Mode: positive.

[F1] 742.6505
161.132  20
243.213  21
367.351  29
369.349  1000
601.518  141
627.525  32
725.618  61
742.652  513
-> Fragments are those of a cholesteryl ester. Mass fits CE 24:6, C51H80O2, as [M+NH4]+. Elutes at 644 s.

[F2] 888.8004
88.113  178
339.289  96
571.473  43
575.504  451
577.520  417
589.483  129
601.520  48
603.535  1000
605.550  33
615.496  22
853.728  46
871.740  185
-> Tentative composition C56H106NO6+. Elutes at 596 s.
Peaks: m/z 603.535 C39H71O4+ | m/z 601.520 C39H69O4+ | m/z 589.483 C37H65O5+ | m/z 577.520 C37H69O4+ | m/z 575.504 C37H67O4+ | m/z 339.289 C21H39O3+

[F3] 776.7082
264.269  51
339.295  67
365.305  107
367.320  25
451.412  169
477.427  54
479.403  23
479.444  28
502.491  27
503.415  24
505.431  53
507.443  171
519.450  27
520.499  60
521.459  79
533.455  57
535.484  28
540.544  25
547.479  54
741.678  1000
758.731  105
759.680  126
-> C49H94NO5+; most likely C49H90O5 as [M+NH4]+. No structure assigned. Elutes at 582 s.
Peaks: m/z 741.678 C49H89O4+ (H2O + NH3 lost) | m/z 533.455 C34H61O4+ | m/z 521.459 C33H61O4+ | m/z 507.443 C32H59O4+ | m/z 451.412 C29H55O3+ | m/z 365.305 C23H41O3+ | m/z 264.269 C18H34N+

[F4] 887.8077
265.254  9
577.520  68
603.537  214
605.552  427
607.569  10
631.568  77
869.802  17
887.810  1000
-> C57H107O6+; most likely C57H106O6 as [M+H]+. No structure assigned. Elutes at 649 s.
Peaks: m/z 887.810 precursor | m/z 631.568 C41H75O4+ | m/z 605.552 C39H73O4+ | m/z 603.537 C39H71O4+ | m/z 577.520 C37H69O4+

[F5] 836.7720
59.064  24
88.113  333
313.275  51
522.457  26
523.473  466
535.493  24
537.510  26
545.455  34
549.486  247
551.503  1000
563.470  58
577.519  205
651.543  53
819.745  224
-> The ion is C52H102NO6+. Elutes at 591 s.
Peaks: m/z 819.745 C52H99O6+ (NH3 lost) | m/z 577.519 C37H69O4+ | m/z 551.503 C35H67O4+ | m/z 549.486 C35H65O4+ | m/z 523.473 C33H63O4+

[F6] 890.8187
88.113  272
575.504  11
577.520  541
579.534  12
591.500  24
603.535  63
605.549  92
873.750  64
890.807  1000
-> The ion is C56H108NO6+. Elutes at 609 s.
Peaks: m/z 890.807 precursor | m/z 605.549 C39H73O4+ | m/z 603.535 C39H71O4+ | m/z 591.500 C37H67O5+ | m/z 577.520 C37H69O4+

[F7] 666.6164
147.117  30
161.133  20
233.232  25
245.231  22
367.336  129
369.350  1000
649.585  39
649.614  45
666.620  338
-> cholesteryl ester; CE 18:2; C45H76O2; [M+NH4]+. Elutes at 646 s.
Peaks: m/z 666.620 precursor | m/z 367.336 C27H43+

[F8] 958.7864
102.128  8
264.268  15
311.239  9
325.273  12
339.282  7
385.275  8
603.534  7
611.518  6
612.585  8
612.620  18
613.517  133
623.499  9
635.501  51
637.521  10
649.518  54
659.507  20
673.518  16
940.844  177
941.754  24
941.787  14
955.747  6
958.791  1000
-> Level 3: TG 59:10 | C62H100O6 | [M+NH4]+. Elutes at 609 s.
Peaks: m/z 958.791 precursor | m/z 941.754 C62H101O6+ (NH3 lost) | m/z 673.518 C45H69O4+ | m/z 659.507 C44H67O4+ | m/z 649.518 C43H69O4+ | m/z 637.521 C42H69O4+ | m/z 635.501 C42H67O4+ | m/z 613.517 C40H69O4+ | m/z 385.275 C25H37O3+ | m/z 325.273 C20H37O3+ | m/z 264.268 C18H34N+ | m/z 102.128 C6H16N+

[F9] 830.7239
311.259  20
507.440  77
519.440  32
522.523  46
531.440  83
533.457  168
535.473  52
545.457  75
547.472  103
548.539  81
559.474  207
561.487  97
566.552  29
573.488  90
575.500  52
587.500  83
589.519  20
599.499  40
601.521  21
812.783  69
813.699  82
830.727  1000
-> The ion is C52H96NO6+. Elutes at 590 s.
Peaks: m/z 830.727 precursor | m/z 813.699 C52H93O6+ (NH3 lost) | m/z 601.521 C39H69O4+ | m/z 589.519 C38H69O4+ | m/z 587.500 C38H67O4+ | m/z 573.488 C37H65O4+ | m/z 566.552 C36H72NO3+ | m/z 561.487 C36H65O4+ | m/z 559.474 C36H63O4+ | m/z 548.539 C36H70NO2+ | m/z 547.472 C35H63O4+ | m/z 545.457 C35H61O4+ | m/z 535.473 C34H63O4+ | m/z 533.457 C34H61O4+ | m/z 531.440 C34H59O4+ | m/z 522.523 C34H68NO2+ | m/z 519.440 C33H59O4+ | m/z 507.440 C32H59O4+ | m/z 311.259 C19H35O3+

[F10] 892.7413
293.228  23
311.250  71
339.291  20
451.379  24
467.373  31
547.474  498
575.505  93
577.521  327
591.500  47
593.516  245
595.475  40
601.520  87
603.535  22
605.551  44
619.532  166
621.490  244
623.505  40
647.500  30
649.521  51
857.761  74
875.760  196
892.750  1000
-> Precursor ion composition C57H98NO6+; no structure assigned. Elutes at 591 s.
Peaks: m/z 649.521 C43H69O4+ | m/z 647.500 C43H67O4+ | m/z 623.505 C41H67O4+ | m/z 621.490 C41H65O4+ | m/z 605.551 C39H73O4+ | m/z 603.535 C39H71O4+ | m/z 601.520 C39H69O4+ | m/z 595.475 C39H63O4+ | m/z 593.516 C37H69O5+ | m/z 591.500 C37H67O5+ | m/z 577.521 C37H69O4+ | m/z 575.505 C37H67O4+ | m/z 547.474 C35H63O4+ | m/z 467.373 C28H51O5+ | m/z 451.379 C28H51O4+ | m/z 339.291 C21H39O3+ | m/z 293.228 C22H29+

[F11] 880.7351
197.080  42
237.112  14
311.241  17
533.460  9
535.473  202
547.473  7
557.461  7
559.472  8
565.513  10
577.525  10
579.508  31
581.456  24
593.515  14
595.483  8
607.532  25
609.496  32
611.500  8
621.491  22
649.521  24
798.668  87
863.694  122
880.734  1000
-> [M+NH4]+ of TG 53:7, C56H94O6 (rule-based lipid annotation). Sum composition; the individual chains are not resolved. Elutes at 591 s.
Peaks: m/z 880.734 precursor | m/z 649.521 C43H69O4+ | m/z 621.491 C41H65O4+ | m/z 609.496 C36H67NO6+• | m/z 593.515 C37H69O5+ | m/z 581.456 C38H61O4+ | m/z 535.473 C34H63O4+ | m/z 237.112 C13H17O4+ | m/z 197.080 C10H13O4+

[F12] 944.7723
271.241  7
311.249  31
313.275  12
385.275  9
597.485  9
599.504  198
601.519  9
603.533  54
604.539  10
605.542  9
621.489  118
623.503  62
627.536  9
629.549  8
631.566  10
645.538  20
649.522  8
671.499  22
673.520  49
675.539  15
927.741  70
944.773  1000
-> [M+NH4]+ of TG 58:10, C61H98O6 (rule-based lipid annotation). Elutes at 604 s.
Peaks: m/z 944.773 precursor | m/z 927.741 C61H99O6+ (NH3 lost) | m/z 673.520 C45H69O4+ | m/z 631.566 C41H75O4+ | m/z 629.549 C41H73O4+ | m/z 627.536 C41H71O4+ | m/z 623.503 C41H67O4+ | m/z 621.489 C41H65O4+ | m/z 603.533 C39H71O4+ | m/z 601.519 C39H69O4+ | m/z 599.504 C39H67O4+ | m/z 597.485 C39H65O4+ | m/z 385.275 C25H37O3+ | m/z 313.275 C19H37O3+

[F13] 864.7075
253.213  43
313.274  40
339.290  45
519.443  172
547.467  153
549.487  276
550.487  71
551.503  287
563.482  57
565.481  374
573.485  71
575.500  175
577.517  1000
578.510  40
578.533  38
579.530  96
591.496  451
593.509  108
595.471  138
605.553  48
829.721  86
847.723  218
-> C55H94NO6+; most likely C55H90O6 as [M+NH4]+. No structure assigned. Elutes at 583 s.
Peaks: m/z 595.471 C39H63O4+ | m/z 591.496 C37H67O5+ | m/z 577.517 C37H69O4+ | m/z 573.485 C37H65O4+ | m/z 565.481 C35H65O5+ | m/z 563.482 C39H63O2+ | m/z 551.503 C35H67O4+ | m/z 549.487 C35H65O4+ | m/z 339.290 C21H39O3+ | m/z 313.274 C19H37O3+

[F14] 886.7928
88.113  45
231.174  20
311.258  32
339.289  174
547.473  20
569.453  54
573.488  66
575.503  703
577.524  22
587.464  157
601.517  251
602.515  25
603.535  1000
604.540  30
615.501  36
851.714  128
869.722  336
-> Tentative composition C56H104NO6+. Elutes at 583 s.
Peaks: m/z 603.535 C39H71O4+ | m/z 601.517 C39H69O4+ | m/z 575.503 C37H67O4+ | m/z 573.488 C37H65O4+ | m/z 339.289 C21H39O3+

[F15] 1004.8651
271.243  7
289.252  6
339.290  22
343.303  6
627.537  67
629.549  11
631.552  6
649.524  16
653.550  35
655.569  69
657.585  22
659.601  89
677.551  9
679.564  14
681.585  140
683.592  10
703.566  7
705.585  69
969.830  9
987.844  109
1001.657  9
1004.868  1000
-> The ion is C65H114NO6+. Elutes at 645 s.
Peaks: m/z 1004.868 precursor | m/z 969.830 C65H109O5+ (H2O + NH3 lost) | m/z 705.585 C47H77O4+ | m/z 703.566 C47H75O4+ | m/z 681.585 C45H77O4+ | m/z 679.564 C45H75O4+ | m/z 677.551 C45H73O4+ | m/z 659.601 C46H77NO+• | m/z 653.550 C43H73O4+ | m/z 629.549 C41H73O4+ | m/z 339.290 C21H39O3+ | m/z 289.252 C20H33O+ | m/z 271.243 C20H31+

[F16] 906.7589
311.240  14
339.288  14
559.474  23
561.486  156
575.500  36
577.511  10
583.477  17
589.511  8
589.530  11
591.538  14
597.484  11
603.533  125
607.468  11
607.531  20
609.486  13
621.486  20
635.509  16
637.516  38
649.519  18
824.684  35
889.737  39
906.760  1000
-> [M+NH4]+ of TG 55:8, C58H96O6 (rule-based lipid annotation). Elutes at 602 s.
Peaks: m/z 906.760 precursor | m/z 649.519 C43H69O4+ | m/z 637.516 C42H69O4+ | m/z 621.486 C41H65O4+ | m/z 609.486 C40H65O4+ | m/z 607.531 C38H71O5+ | m/z 603.533 C39H71O4+ | m/z 561.486 C36H65O4+ | m/z 559.474 C36H63O4+

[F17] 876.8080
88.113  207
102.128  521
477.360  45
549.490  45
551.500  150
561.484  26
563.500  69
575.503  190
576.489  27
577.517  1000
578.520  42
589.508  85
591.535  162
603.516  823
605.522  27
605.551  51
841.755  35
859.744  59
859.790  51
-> The ion is C55H106NO6+. Elutes at 594 s.
Peaks: m/z 605.551 C39H73O4+ | m/z 591.535 C38H71O4+ | m/z 577.517 C37H69O4+ | m/z 575.503 C37H67O4+ | m/z 563.500 C36H67O4+ | m/z 551.500 C35H67O4+ | m/z 549.490 C35H65O4+

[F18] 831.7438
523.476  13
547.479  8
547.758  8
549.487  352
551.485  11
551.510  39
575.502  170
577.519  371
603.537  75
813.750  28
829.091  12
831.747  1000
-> C53H99O6+; most likely C53H98O6 as [M+H]+. No structure assigned. Elutes at 623 s.
Peaks: m/z 831.747 precursor | m/z 603.537 C39H71O4+ | m/z 577.519 C37H69O4+ | m/z 575.502 C37H67O4+ | m/z 549.487 C35H65O4+

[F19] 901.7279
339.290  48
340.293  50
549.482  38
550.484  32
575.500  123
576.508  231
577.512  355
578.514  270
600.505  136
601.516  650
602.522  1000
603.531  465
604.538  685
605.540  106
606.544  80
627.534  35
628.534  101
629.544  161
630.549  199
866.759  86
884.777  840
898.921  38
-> Tentative composition C57H98NaO6+. Elutes at 616 s.
Peaks: m/z 603.531 C37H72NaO4+ | m/z 601.516 C37H70NaO4+ | m/z 575.500 C35H68NaO4+ | m/z 339.290 C21H39O3+

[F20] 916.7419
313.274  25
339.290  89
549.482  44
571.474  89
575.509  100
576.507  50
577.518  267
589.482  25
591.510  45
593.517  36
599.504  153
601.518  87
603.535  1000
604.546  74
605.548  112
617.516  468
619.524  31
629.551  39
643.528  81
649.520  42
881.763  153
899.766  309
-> Tentative composition C59H98NO6+. Elutes at 592 s.
Peaks: m/z 649.520 C43H69O4+ | m/z 643.528 C41H71O5+ | m/z 617.516 C39H69O5+ | m/z 605.548 C39H73O4+ | m/z 604.546 C42H70NO+ | m/z 603.535 C39H71O4+ | m/z 601.518 C39H69O4+ | m/z 599.504 C39H67O4+ | m/z 577.518 C37H69O4+ | m/z 571.474 C37H63O4+ | m/z 339.290 C21H39O3+

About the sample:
Method: positive mode QTOF lipidomics
Run type: pooled QC
Data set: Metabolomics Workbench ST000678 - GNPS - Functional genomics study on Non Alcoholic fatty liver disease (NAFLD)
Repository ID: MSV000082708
